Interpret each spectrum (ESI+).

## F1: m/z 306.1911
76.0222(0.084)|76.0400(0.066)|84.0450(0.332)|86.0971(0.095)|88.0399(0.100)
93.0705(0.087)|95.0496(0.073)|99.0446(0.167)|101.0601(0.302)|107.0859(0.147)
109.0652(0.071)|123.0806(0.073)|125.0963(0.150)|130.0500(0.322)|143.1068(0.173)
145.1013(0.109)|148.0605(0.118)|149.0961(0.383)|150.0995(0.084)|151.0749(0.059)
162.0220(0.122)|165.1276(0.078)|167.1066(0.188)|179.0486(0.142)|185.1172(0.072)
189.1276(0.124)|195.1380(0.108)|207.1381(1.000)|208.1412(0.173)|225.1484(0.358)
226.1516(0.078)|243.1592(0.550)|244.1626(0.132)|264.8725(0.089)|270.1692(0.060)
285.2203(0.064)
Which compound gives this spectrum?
Ion formula C14H28NO6+; adduct and structure open. Eluted at 138 s.
Annotated peaks: 243.1592 C13H23O4+ loss of CH5NO2; 225.1484 C13H21O3+ loss of CH7NO3; 207.1381 C13H19O2+ loss of CH9NO4; 195.1380 C12H19O2+ loss of C2H9NO4; 189.1276 C13H17O+ loss of CH11NO5; 185.1172 C10H17O3+ loss of C4H11NO3; 167.1066 C10H15O2+ loss of C4H13NO4; 165.1276 C11H17O+ loss of C3H11NO5; 151.0749 C9H11O2+ loss of C5H17NO4; 149.0961 C10H13O+ loss of C4H15NO5; 145.1013 C11H13+ loss of C3H15NO6; 143.1068 C8H15O2+ loss of C6H13NO4; 125.0963 C8H13O+ loss of C6H15NO5; 123.0806 C8H11O+ loss of C6H17NO5; 109.0652 C7H9O+ loss of C7H19NO5; 107.0859 C8H11+ loss of C6H17NO6; 101.0601 C5H9O2+; 99.0446 C5H7O2+; 95.0496 C6H7O+; 93.0705 C7H9+

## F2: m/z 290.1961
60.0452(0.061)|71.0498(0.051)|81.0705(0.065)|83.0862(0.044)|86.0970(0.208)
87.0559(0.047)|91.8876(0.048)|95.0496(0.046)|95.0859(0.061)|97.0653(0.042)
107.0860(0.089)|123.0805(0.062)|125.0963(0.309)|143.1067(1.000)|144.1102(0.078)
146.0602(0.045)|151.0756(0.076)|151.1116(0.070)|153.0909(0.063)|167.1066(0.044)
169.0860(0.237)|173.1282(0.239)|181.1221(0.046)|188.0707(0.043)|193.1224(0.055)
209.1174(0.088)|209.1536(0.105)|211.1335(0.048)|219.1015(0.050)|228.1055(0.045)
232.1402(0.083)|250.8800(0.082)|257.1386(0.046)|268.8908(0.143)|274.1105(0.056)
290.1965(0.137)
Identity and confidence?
Ion formula C14H28NO5+; adduct and structure open. Eluted at 139 s.
Annotated peaks: 290.1965 C14H28NO5+ precursor; 211.1335 C12H19O3+ loss of C2H9NO2; 209.1536 C13H21O2+ loss of CH7NO3; 209.1174 C12H17O3+ loss of C2H11NO2; 193.1224 C12H17O2+ loss of C2H11NO3; 181.1221 C11H17O2+ loss of C3H11NO3; 153.0909 C9H13O2+ loss of C5H15NO3; 151.1116 C10H15O+ loss of C4H13NO4; 151.0756 C9H11O2+ loss of C5H17NO3; 143.1067 C8H15O2+ loss of C6H13NO3; 125.0963 C8H13O+ loss of C6H15NO4; 123.0805 C8H11O+ loss of C6H17NO4; 107.0860 C8H11+ loss of C6H17NO5; 97.0653 C6H9O+ loss of C8H19NO4; 95.0859 C7H11+ loss of C7H17NO5; 95.0496 C6H7O+ loss of C8H21NO4; 83.0862 C6H11+; 81.0705 C6H9+; 71.0498 C4H7O+

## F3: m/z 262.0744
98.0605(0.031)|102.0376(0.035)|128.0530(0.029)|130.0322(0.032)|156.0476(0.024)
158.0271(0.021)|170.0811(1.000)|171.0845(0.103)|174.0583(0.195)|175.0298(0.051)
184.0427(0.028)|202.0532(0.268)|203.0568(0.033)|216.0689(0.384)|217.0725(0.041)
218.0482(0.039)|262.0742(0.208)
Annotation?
Ion formula C10H16NO5S+; adduct and structure open. Class: Carboxylic acids and derivatives. Eluted at 183 s.
Annotated peaks: 262.0742 C10H16NO5S+ precursor; 216.0689 C9H14NO3S+ loss of CH2O2; 202.0532 C8H12NO3S+ loss of C2H4O2; 174.0583 C7H12NO2S+ loss of C3H4O3; 170.0811 C8H12NO3+ loss of C2H4O2S

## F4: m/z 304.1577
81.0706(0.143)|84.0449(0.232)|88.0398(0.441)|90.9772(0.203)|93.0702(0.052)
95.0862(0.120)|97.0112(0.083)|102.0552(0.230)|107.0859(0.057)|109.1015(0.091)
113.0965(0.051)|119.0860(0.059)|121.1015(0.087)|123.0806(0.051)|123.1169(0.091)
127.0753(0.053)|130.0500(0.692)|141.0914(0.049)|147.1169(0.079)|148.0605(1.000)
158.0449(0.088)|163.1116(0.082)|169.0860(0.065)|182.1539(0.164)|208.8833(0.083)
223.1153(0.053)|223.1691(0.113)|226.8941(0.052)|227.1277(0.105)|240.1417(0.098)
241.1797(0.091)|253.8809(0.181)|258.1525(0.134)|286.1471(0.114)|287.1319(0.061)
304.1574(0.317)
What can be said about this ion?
Tentative composition C14H26NO4S+. Eluted at 194 s.
Annotated peaks: 304.1574 C14H26NO4S+ precursor; 287.1319 C14H23O4S+ loss of NH3; 286.1471 C14H24NO3S+ loss of H2O; 258.1525 C13H24NO2S+ loss of CH2O2; 241.1797 C14H25O3+ loss of HNOS; 240.1417 C13H22NOS+ loss of CH2O2 + H2O; 227.1277 C12H19O4+ loss of C2H7NS; 223.1691 C14H23O2+ loss of H3NO2S; 223.1153 C13H19OS+ loss of CH7NO3; 182.1539 C11H20NO+ loss of C3H6O3S; 169.0860 C9H13O3+ loss of C5H13NOS; 163.1116 C11H15O+ loss of C3H11NO3S; 158.0449 C6H8NO4+ loss of C8H18S; 148.0605 C5H10NO4+ loss of C9H16S; 147.1169 C11H15+ loss of C3H11NO4S; 141.0914 C8H13O2+ loss of C6H13NO2S; 130.0500 C5H8NO3+ loss of C9H18OS; 127.0753 C7H11O2+ loss of C7H15NO2S; 123.1169 C9H15+ loss of C5H11NO4S; 123.0806 C8H11O+ loss of C6H15NO3S; 121.1015 C9H13+ loss of C5H13NO4S; 119.0860 C9H11+ loss of C5H15NO4S; 113.0965 C7H13O+ loss of C7H13NO3S; 109.1015 C8H13+ loss of C6H13NO4S; 107.0859 C8H11+ loss of C6H15NO4S; 102.0552 C4H8NO2+; 97.0112 C5H5S+; 95.0862 C7H11+; 93.0702 C7H9+; 88.0398 C3H6NO2+; 84.0449 C4H6NO+; 81.0706 C6H9+

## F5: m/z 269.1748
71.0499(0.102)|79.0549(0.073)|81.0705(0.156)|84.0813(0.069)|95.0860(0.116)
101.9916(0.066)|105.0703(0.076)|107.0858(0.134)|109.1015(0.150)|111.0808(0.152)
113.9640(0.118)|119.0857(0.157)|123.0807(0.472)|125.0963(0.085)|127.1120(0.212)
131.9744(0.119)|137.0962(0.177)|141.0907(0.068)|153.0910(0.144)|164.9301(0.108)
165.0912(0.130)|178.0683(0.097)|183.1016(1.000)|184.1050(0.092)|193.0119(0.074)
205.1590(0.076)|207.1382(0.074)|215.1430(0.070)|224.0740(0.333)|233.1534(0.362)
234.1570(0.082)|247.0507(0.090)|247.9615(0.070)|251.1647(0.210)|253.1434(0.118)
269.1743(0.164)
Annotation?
C15H25O4+; most likely C15H24O4 as [M+H]+. No structure assigned. Eluted at 201 s.
Annotated peaks: 269.1743 C15H25O4+ precursor; 253.1434 C14H21O4+ loss of CH4; 251.1647 C15H23O3+ loss of H2O; 233.1534 C15H21O2+ loss of 2 H2O; 215.1430 C15H19O+ loss of 3 H2O; 207.1382 C13H19O2+ loss of C2H6O2; 205.1590 C14H21O+ loss of CH2O2 + H2O; 183.1016 C10H15O3+ loss of C5H10O; 165.0912 C10H13O2+ loss of C5H12O2; 153.0910 C9H13O2+ loss of C6H12O2; 141.0907 C8H13O2+ loss of C7H12O2; 137.0962 C9H13O+ loss of C6H12O3; 127.1120 C8H15O+ loss of C7H10O3; 125.0963 C8H13O+ loss of C7H12O3; 123.0807 C8H11O+ loss of C7H14O3; 119.0857 C9H11+ loss of C6H14O4; 111.0808 C7H11O+ loss of C8H14O3; 109.1015 C8H13+ loss of C7H12O4; 107.0858 C8H11+ loss of C7H14O4; 105.0703 C8H9+ loss of C7H16O4; 95.0860 C7H11+ loss of C8H14O4; 81.0705 C6H9+ loss of C9H16O4; 79.0549 C6H7+ loss of C9H18O4; 71.0499 C4H7O+ loss of C11H18O3

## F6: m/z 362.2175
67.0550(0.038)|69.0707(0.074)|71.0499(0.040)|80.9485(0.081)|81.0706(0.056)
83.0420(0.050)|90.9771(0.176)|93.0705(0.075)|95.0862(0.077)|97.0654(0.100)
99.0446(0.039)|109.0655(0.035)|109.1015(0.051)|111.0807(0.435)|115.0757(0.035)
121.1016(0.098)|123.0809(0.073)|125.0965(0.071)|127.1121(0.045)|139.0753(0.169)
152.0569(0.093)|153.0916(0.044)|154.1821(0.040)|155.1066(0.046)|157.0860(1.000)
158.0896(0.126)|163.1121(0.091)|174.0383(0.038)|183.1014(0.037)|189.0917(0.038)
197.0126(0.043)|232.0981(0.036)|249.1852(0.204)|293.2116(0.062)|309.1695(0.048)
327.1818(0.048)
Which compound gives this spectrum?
C17H32NO7+; most likely C17H28O7 as [M+NH4]+. No structure assigned. Eluted at 224 s.
Chance of each structure for C17H28O7 [M+NH4]+: 0.28 Monic acid A, CC(=CC(=O)O)CC1OCC(CC2OC2C(C)C(C)O)C(O)C1O; 0.72 none of these
Annotated peaks: 327.1818 C17H27O6+ loss of H2O + NH3; 309.1695 C17H25O5+ loss of 2 H2O + NH3; 249.1852 C16H25O2+ loss of CH7NO5; 163.1121 C11H15O+ loss of C6H17NO6; 157.0860 C8H13O3+; 155.1066 C9H15O2+; 153.0916 C9H13O2+; 139.0753 C8H11O2+; 127.1121 C8H15O+; 125.0965 C8H13O+; 123.0809 C8H11O+; 121.1016 C9H13+; 111.0807 C7H11O+; 109.1015 C8H13+; 97.0654 C6H9O+; 95.0862 C7H11+; 93.0705 C7H9+; 81.0706 C6H9+; 71.0499 C4H7O+; 69.0707 C5H9+

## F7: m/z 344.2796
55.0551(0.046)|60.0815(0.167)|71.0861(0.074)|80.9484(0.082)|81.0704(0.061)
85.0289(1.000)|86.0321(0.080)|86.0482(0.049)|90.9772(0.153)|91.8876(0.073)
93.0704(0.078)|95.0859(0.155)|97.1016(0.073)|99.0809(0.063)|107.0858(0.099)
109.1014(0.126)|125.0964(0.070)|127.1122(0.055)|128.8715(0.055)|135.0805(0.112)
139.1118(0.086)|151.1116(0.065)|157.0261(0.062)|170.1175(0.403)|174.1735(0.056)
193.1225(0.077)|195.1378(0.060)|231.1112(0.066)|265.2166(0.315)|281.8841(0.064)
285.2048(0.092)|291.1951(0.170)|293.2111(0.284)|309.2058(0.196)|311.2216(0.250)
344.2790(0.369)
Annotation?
Ion formula C19H38NO4+; adduct and structure open. Class: Fatty Acyls. Eluted at 273 s.
Annotated peaks: 344.2790 C19H38NO4+ precursor; 265.2166 C17H29O2+ loss of C2H9NO2; 170.1175 C9H16NO2+ loss of C10H22O2; 151.1116 C10H15O+ loss of C9H23NO3; 139.1118 C9H15O+; 135.0805 C9H11O+; 127.1122 C8H15O+; 125.0964 C8H13O+; 109.1014 C8H13+; 107.0858 C8H11+; 99.0809 C6H11O+; 97.1016 C7H13+; 95.0859 C7H11+; 93.0704 C7H9+; 85.0289 C4H5O2+; 81.0704 C6H9+; 71.0861 C5H11+; 60.0815 C3H10N+; 55.0551 C4H7+

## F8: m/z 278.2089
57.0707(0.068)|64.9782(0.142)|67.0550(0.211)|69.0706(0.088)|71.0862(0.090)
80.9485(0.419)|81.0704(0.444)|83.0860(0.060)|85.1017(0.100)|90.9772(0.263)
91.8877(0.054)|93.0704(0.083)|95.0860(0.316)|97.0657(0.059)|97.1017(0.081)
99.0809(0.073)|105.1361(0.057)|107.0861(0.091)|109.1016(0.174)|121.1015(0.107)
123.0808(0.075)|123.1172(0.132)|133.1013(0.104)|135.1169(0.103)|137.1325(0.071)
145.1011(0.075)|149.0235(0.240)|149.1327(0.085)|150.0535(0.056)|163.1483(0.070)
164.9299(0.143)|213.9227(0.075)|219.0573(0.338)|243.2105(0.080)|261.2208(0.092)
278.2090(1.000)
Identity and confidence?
Ion formula C15H29NNaO2+; adduct and structure open. Another ion of the same compound would help confirm this. Eluted at 287 s.
Annotated peaks: 278.2090 C15H29NNaO2+ precursor; 163.1483 C12H19+ loss of C3H10NNaO2; 150.0535 C6H9NNaO2+ loss of C9H20; 149.1327 C11H17+ loss of C4H12NNaO2; 145.1011 C11H13+ loss of C4H16NNaO2; 137.1325 C10H17+ loss of C5H12NNaO2; 135.1169 C10H15+ loss of C5H14NNaO2; 133.1013 C10H13+ loss of C5H16NNaO2; 123.1172 C9H15+ loss of C6H14NNaO2; 123.0808 C8H11O+ loss of C7H18NNaO; 121.1015 C9H13+ loss of C6H16NNaO2; 109.1016 C8H13+ loss of C7H16NNaO2; 107.0861 C8H11+ loss of C7H18NNaO2; 99.0809 C6H11O+ loss of C9H18NNaO; 97.1017 C7H13+ loss of C8H16NNaO2; 97.0657 C6H9O+ loss of C9H20NNaO; 95.0860 C7H11+ loss of C8H18NNaO2; 93.0704 C7H9+ loss of C8H20NNaO2; 85.1017 C6H13+ loss of C9H16NNaO2; 83.0860 C6H11+ loss of C9H18NNaO2; 81.0704 C6H9+ loss of C9H20NNaO2; 71.0862 C5H11+; 69.0706 C5H9+; 67.0550 C5H7+; 57.0707 C4H9+

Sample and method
Organism: Homo sapiens
MS platform: Q Exactive
Study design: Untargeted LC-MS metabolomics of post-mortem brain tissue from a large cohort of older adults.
Sample metadata: material: brain tissue
Project: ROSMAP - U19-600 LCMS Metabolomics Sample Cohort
